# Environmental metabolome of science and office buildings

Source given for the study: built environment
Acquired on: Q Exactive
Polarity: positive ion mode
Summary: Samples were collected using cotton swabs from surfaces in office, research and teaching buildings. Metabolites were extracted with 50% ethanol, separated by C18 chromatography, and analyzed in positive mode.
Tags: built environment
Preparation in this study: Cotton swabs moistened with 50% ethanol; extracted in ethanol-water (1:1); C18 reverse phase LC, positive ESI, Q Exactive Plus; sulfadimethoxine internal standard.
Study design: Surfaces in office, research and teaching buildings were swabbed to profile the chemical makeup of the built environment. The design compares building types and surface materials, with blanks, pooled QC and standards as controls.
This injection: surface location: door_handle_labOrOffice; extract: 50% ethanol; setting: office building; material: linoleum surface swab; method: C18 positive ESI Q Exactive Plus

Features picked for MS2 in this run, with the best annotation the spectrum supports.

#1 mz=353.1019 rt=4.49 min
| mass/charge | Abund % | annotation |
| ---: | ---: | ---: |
| 93.070 | 5 | C7H9+ |
| 95.086 | 4 |  |
| 99.044 | 8 | C5H7O2+ |
| 101.060 | 5 | C5H9O2+ |
| 107.085 | 5 | C8H11+ |
| 109.065 | 5 | C7H9O+ |
| 121.101 | 4 |  |
| 123.080 | 6 | C8H11O+ |
| 125.096 | 8 |  |
| 127.112 | 5 |  |
| 149.096 | 5 |  |
| 167.107 | 4 |  |
| 183.102 | 5 |  |
| 191.070 | 5 | C11H11O3+ |
| 209.117 | 13 |  |
| 237.091 | 15 | C16H13O2+ |
| 265.086 | 26 | C17H13O3+ |
| 266.092 | 6 |  |
| 282.089 | 13 | C17H14O4+• |
| 293.081 | 28 | C18H13O4+ |
| 307.095 | 5 |  |
| 310.083 | 12 | C18H14O5+• |
| 317.210 | 5 |  |
| 321.112 | 4 |  |
| 325.107 | 24 | C19H17O5+ |
| 334.206 | 4 |  |
| 335.183 | 6 |  |
| 353.101 | 100 | precursor |
The ion is C20H17O6+. Confidence 1.00.

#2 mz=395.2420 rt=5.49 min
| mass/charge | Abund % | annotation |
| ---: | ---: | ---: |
| 71.049 | 13 | C4H7O+ |
| 81.070 | 13 | C6H9+ |
| 85.065 | 11 | C5H9O+ |
| 93.070 | 13 | C7H9+ |
| 95.085 | 16 | C7H11+ |
| 99.044 | 21 | C5H7O2+ |
| 99.080 | 10 | C6H11O+ |
| 107.085 | 20 | C8H11+ |
| 109.065 | 12 | C7H9O+ |
| 109.101 | 15 | C8H13+ |
| 121.101 | 14 | C9H13+ |
| 123.080 | 14 | C8H11O+ |
| 125.096 | 46 | C8H13O+ |
| 127.112 | 13 | C8H15O+ |
| 133.101 | 13 | C10H13+ |
| 135.080 | 10 | C9H11O+ |
| 149.096 | 12 | C10H13O+ |
| 151.111 | 13 | C10H15O+ |
| 155.106 | 12 | C9H15O2+ |
| 163.111 | 10 | C11H15O+ |
| 165.127 | 14 | C11H17O+ |
| 167.107 | 10 | C10H15O2+ |
| 177.054 | 10 | C10H9O3+ |
| 221.153 | 10 | C14H21O2+ |
| 359.259 | 13 |  |
| 377.230 | 10 |  |
| 377.271 | 11 |  |
| 395.241 | 100 | precursor |
Ion formula probably C22H35O6+. Confidence 0.67.

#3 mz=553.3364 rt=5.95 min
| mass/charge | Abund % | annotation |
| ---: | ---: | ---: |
| 55.055 | 10 | C4H7+ |
| 59.049 | 10 | C3H7O+ |
| 67.054 | 16 | C5H7+ |
| 81.070 | 15 | C6H9+ |
| 83.085 | 12 | C6H11+ |
| 93.070 | 10 | C7H9+ |
| 95.086 | 21 | C7H11+ |
| 97.101 | 19 | C7H13+ |
| 99.044 | 11 | C5H7O2+ |
| 99.080 | 10 | C6H11O+ |
| 107.085 | 17 | C8H11+ |
| 109.101 | 17 | C8H13+ |
| 111.080 | 11 | C7H11O+ |
| 121.101 | 12 | C9H13+ |
| 123.080 | 12 | C8H11O+ |
| 125.096 | 36 | C8H13O+ |
| 133.102 | 9 | C10H13+ |
| 137.096 | 9 | C9H13O+ |
| 149.096 | 11 | C10H13O+ |
| 153.091 | 10 | C9H13O2+ |
| 189.112 | 20 | C9H17O4+ |
| 227.128 | 20 | C12H19O4+ |
| 245.139 | 9 |  |
| 291.195 | 15 | C18H27O3+ |
| 381.226 | 9 | C21H33O6+ |
| 393.225 | 12 |  |
| 535.325 | 14 | C30H47O8+ |
| 553.338 | 100 | precursor |
Formula only (level 4): ion C30H49O9+; adduct uncertain.

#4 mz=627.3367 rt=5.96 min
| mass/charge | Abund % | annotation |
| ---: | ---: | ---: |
| 55.055 | 9 | C4H7+ |
| 59.049 | 13 | C3H7O+ |
| 81.070 | 10 | C6H9+ |
| 83.085 | 20 | C6H11+ |
| 93.070 | 11 | C7H9+ |
| 95.086 | 14 | C7H11+ |
| 97.101 | 18 | C7H13+ |
| 107.085 | 16 | C8H11+ |
| 109.101 | 9 | C8H13+ |
| 111.080 | 10 | C7H11O+ |
| 121.101 | 9 | C9H13+ |
| 125.096 | 34 | C8H13O+ |
| 135.117 | 15 | C10H15+ |
| 145.101 | 8 | C11H13+ |
| 149.096 | 12 | C10H13O+ |
| 153.091 | 9 | C9H13O2+ |
| 163.112 | 27 | C11H15O+ |
| 175.096 | 12 | C8H15O4+ |
| 189.112 | 32 | C9H17O4+ |
| 213.112 | 42 | C11H17O4+ |
| 227.128 | 100 | C12H19O4+ |
| 383.206 | 24 | C20H31O7+ |
| 397.223 | 9 | C21H33O7+ |
| 401.216 | 12 | C20H33O8+ |
| 439.232 | 19 | C23H35O8+ |
| 453.247 | 13 | C24H37O8+ |
| 609.324 | 19 |  |
| 627.342 | 14 | precursor |
Level 4: C32H50O12 | [M+H]+.

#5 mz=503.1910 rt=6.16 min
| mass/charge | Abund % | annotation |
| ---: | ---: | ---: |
| 59.049 | 1 |  |
| 81.070 | 2 |  |
| 93.070 | 1 |  |
| 95.086 | 1 |  |
| 99.044 | 6 | C5H7O2+ |
| 105.033 | 12 | C7H5O+ |
| 107.086 | 2 |  |
| 109.101 | 2 |  |
| 111.080 | 1 |  |
| 121.101 | 1 |  |
| 125.096 | 2 |  |
| 133.101 | 1 |  |
| 149.060 | 100 | C9H9O2+ |
| 150.063 | 5 |  |
| 163.075 | 1 |  |
| 193.086 | 10 | C11H13O3+ |
| 337.127 | 3 |  |
| 485.327 | 2 |  |
The ion is C26H31O10+. Likely class: Benzene and substituted derivatives. Confidence 0.99.

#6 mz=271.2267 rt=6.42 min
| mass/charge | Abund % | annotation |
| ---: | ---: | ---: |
| 55.055 | 22 | C4H7+ |
| 57.070 | 26 | C4H9+ |
| 67.054 | 27 | C5H7+ |
| 69.070 | 72 | C5H9+ |
| 71.086 | 15 | C5H11+ |
| 81.070 | 77 | C6H9+ |
| 83.085 | 78 | C6H11+ |
| 93.070 | 19 | C7H9+ |
| 95.085 | 100 | C7H11+ |
| 97.101 | 64 | C7H13+ |
| 107.085 | 23 | C8H11+ |
| 109.101 | 71 | C8H13+ |
| 111.117 | 35 |  |
| 119.085 | 25 | C9H11+ |
| 121.101 | 37 | C9H13+ |
| 123.117 | 35 | C9H15+ |
| 133.101 | 37 | C10H13+ |
| 135.117 | 43 | C10H15+ |
| 137.096 | 17 | C9H13O+ |
| 137.133 | 20 | C10H17+ |
| 147.117 | 27 | C11H15+ |
| 151.112 | 15 |  |
| 151.148 | 15 |  |
| 161.132 | 25 |  |
| 193.195 | 18 |  |
| 217.195 | 86 | C16H25+ |
| 235.206 | 65 | C16H27O+ |
| 271.228 | 47 | precursor |
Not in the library, but it fragments like Nephrosteranic acid (CCCCCCCCCCCC1OC(=O)C(C)C1C(=O)O) offset by -27.9949 = -CO. Formula C16H30O3, [M+H]+. The link is tentative.

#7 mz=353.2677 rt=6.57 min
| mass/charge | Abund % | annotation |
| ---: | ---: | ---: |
| 55.055 | 25 | C4H7+ |
| 57.070 | 80 | C4H9+ |
| 67.054 | 74 | C5H7+ |
| 69.070 | 40 | C5H9+ |
| 71.086 | 54 | C5H11+ |
| 81.070 | 96 | C6H9+ |
| 83.086 | 43 | C6H11+ |
| 89.060 | 71 |  |
| 93.070 | 35 | C7H9+ |
| 95.085 | 100 | C7H11+ |
| 97.101 | 29 | C7H13+ |
| 99.080 | 31 | C6H11O+ |
| 107.086 | 42 | C8H11+ |
| 109.101 | 94 | C8H13+ |
| 121.101 | 33 | C9H13+ |
| 123.117 | 36 | C9H15+ |
| 127.112 | 28 | C8H15O+ |
| 133.086 | 23 |  |
| 135.117 | 37 | C10H15+ |
| 149.132 | 22 | C11H17+ |
| 153.127 | 31 | C10H17O+ |
| 169.122 | 64 | C10H17O2+ |
| 183.138 | 28 | C11H19O2+ |
| 195.123 | 32 |  |
| 251.237 | 25 |  |
| 261.221 | 24 | C18H29O+ |
| 279.232 | 58 | C18H31O2+ |
| 353.269 | 79 | precursor |
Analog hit: MG 16:1 | [M+H-H2O]+ | delta +42.0106 | +C2H2O. Ion formula C21H37O4+. Treat the relationship as a lead only.

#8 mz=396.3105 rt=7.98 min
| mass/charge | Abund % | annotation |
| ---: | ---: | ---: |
| 57.070 | 11 | C4H9+ |
| 67.054 | 10 | C5H7+ |
| 69.070 | 16 | C5H9+ |
| 71.086 | 12 | C5H11+ |
| 81.070 | 23 | C6H9+ |
| 83.085 | 9 | C6H11+ |
| 93.070 | 7 | C7H9+ |
| 95.085 | 23 | C7H11+ |
| 97.065 | 12 |  |
| 97.101 | 11 | C7H13+ |
| 99.044 | 12 |  |
| 107.086 | 10 | C8H11+ |
| 109.101 | 15 | C8H13+ |
| 119.085 | 9 | C9H11+ |
| 121.101 | 12 | C9H13+ |
| 123.117 | 9 | C9H15+ |
| 133.101 | 14 | C10H13+ |
| 135.117 | 11 | C10H15+ |
| 140.070 | 10 |  |
| 145.101 | 13 | C11H13+ |
| 147.117 | 12 | C11H15+ |
| 149.132 | 8 | C11H17+ |
| 159.117 | 15 | C12H15+ |
| 173.132 | 8 | C13H17+ |
| 191.180 | 8 |  |
| 378.299 | 100 | C23H40NO3+ |
| 379.301 | 18 |  |
| 396.313 | 8 | precursor |
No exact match. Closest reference: FA 18:1;O2 ([M+H-H2O]+ 297.2424), shifted by +99.0684 (+C5H9NO). Ion formula C23H42NO4+. The formula is firmer than the structure.

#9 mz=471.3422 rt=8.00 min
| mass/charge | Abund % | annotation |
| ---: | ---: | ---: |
| 69.070 | 7 | C5H9+ |
| 81.070 | 13 | C6H9+ |
| 83.085 | 7 | C6H11+ |
| 95.085 | 27 | C7H11+ |
| 97.065 | 7 | C6H9O+ |
| 97.101 | 7 | C7H13+ |
| 107.085 | 9 | C8H11+ |
| 109.101 | 16 | C8H13+ |
| 119.085 | 9 | C9H11+ |
| 121.101 | 18 | C9H13+ |
| 123.117 | 8 | C9H15+ |
| 133.101 | 14 | C10H13+ |
| 135.117 | 17 | C10H15+ |
| 137.132 | 7 | C10H17+ |
| 147.117 | 48 | C11H15+ |
| 149.132 | 9 | C11H17+ |
| 159.117 | 8 | C12H15+ |
| 161.132 | 100 | C12H17+ |
| 162.136 | 7 |  |
| 163.148 | 8 | C12H19+ |
| 189.164 | 13 | C14H21+ |
| 191.179 | 86 | C14H23+ |
| 192.183 | 6 |  |
| 203.179 | 23 | C15H23+ |
| 217.195 | 10 | C16H25+ |
| 221.153 | 13 | C14H21O2+ |
| 351.304 | 14 |  |
| 411.325 | 23 |  |
Formula C25H46N2O6 ([M+H]+), rings plus double bonds: 4. No structure assigned.

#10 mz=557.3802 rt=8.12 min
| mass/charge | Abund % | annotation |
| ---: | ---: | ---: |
| 57.070 | 15 | C4H9+ |
| 81.070 | 25 | C6H9+ |
| 83.085 | 14 | C6H11+ |
| 93.070 | 16 | C7H9+ |
| 95.085 | 43 | C7H11+ |
| 97.101 | 14 | C7H13+ |
| 107.085 | 19 | C8H11+ |
| 109.101 | 22 | C8H13+ |
| 119.085 | 14 | C9H11+ |
| 121.101 | 24 | C9H13+ |
| 125.096 | 18 | C8H13O+ |
| 133.101 | 16 | C10H13+ |
| 135.117 | 22 | C10H15+ |
| 147.117 | 17 | C11H15+ |
| 163.148 | 14 | C12H19+ |
| 171.116 | 17 |  |
| 173.132 | 14 | C13H17+ |
| 185.132 | 32 | C14H17+ |
| 187.148 | 27 | C14H19+ |
| 191.179 | 98 | C14H23+ |
| 203.179 | 29 | C15H23+ |
| 227.128 | 15 | C12H19O4+ |
| 233.153 | 41 | C15H21O2+ |
| 247.169 | 100 | C16H23O2+ |
| 261.146 | 23 |  |
| 437.340 | 30 | C30H45O2+ |
| 497.360 | 15 | C32H49O4+ |
| 557.382 | 69 | precursor |
Ion C34H53O6+, likely [M+H]+ of C34H52O6; structure open. Likely class: Prenol lipids. Confidence 0.96.

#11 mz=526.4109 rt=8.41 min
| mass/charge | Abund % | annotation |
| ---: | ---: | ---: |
| 55.055 | 24 | C4H7+ |
| 57.070 | 41 | C4H9+ |
| 67.054 | 21 | C5H7+ |
| 69.070 | 22 | C5H9+ |
| 71.086 | 26 | C5H11+ |
| 81.070 | 41 | C6H9+ |
| 83.085 | 46 | C6H11+ |
| 85.065 | 30 | C5H9O+ |
| 89.060 | 20 |  |
| 93.070 | 18 | C7H9+ |
| 95.085 | 38 | C7H11+ |
| 97.101 | 36 | C7H13+ |
| 99.044 | 99 | C5H7O2+ |
| 101.060 | 39 | C5H9O2+ |
| 107.085 | 22 | C8H11+ |
| 109.101 | 36 | C8H13+ |
| 113.060 | 37 | C6H9O2+ |
| 121.101 | 23 | C9H13+ |
| 133.101 | 55 | C10H13+ |
| 147.117 | 26 | C11H15+ |
| 149.132 | 16 | C11H17+ |
| 151.112 | 28 | C10H15O+ |
| 167.107 | 27 | C10H15O2+ |
| 175.111 | 56 | C12H15O+ |
| 193.122 | 71 | C12H17O2+ |
| 211.133 | 100 | C12H19O3+ |
| 263.237 | 21 | C18H31O+ |
| 299.257 | 19 | C18H35O3+ |
Ion C30H56NO6+, likely [M+NH4]+ of C30H52O6; structure open. Confidence 0.90.

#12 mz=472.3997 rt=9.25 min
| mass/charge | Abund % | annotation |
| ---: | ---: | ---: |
| 57.070 | 5 | C4H9+ |
| 59.076 | 1 |  |
| 69.070 | 1 |  |
| 71.085 | 1 |  |
| 81.070 | 4 | C6H9+ |
| 83.049 | 1 |  |
| 93.070 | 6 | C7H9+ |
| 95.049 | 100 | C6H7O+ |
| 95.085 | 2 |  |
| 96.052 | 2 |  |
| 97.065 | 5 | C6H9O+ |
| 107.086 | 4 | C8H11+ |
| 109.101 | 2 |  |
| 111.080 | 39 | C7H11O+ |
| 112.084 | 1 |  |
| 113.060 | 11 | C6H9O2+ |
| 116.053 | 1 |  |
| 119.085 | 1 |  |
| 123.116 | 1 |  |
| 133.987 | 1 |  |
| 135.080 | 2 |  |
| 153.091 | 46 | C9H13O2+ |
| 171.102 | 1 |  |
Ion formula probably C27H54NO5+. This ion alone may not settle the call. Confidence 0.62.
